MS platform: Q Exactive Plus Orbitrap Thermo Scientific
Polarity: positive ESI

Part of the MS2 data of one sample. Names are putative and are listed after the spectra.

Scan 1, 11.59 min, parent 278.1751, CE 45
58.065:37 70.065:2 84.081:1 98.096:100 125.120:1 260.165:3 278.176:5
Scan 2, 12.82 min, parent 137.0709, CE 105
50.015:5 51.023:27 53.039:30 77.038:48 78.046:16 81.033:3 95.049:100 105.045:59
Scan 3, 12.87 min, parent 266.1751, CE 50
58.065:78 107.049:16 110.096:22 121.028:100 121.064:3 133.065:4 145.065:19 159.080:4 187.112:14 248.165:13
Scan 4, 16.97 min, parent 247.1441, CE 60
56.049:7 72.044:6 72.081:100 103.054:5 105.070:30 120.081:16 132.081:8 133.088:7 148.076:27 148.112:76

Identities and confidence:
1 (278.1751): C16H24NO3+; most likely C16H23NO3 as [M+H]+. No structure assigned.
Peak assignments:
- 58.065: C3H8N+
- 98.096: C6H12N+
- 278.176: precursor
2 (137.0709): Composition C7H9N2O+; not identified further. Class: Benzene and substituted derivatives. Confidence 1.00.
Peak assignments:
- 51.023: C4H3+
- 53.039: C4H5+
- 77.038: C6H5+
- 78.046: C6H6+•
- 95.049: C6H7O+
- 105.045: C6H5N2+
3 (266.1751): C15H24NO3+; most likely C15H23NO3 as [M+H]+. No structure assigned.
Peak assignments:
- 58.065: C3H8N+
- 107.049: C7H7O+
- 110.096: C7H12N+
- 121.028: C7H5O2+
- 145.065: C10H9O+
- 187.112: C13H15O+
- 248.165: C15H22NO2+
Structure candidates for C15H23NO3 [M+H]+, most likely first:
- C[N+](C)([O-])CC1CCCCC1(O)c1cccc(O)c1 (in silico) (0.10)
- none of these (0.90)
4 (247.1441): Composition C14H19N2O2+; not identified further.
Peak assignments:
- 56.049: C3H6N+
- 72.044: C3H6NO+
- 72.081: C4H10N+
- 103.054: C8H7+
- 105.070: C8H9+
- 120.081: C8H10N+
- 132.081: C9H10N+
- 148.076: C9H10NO+
- 148.112: C10H14N+
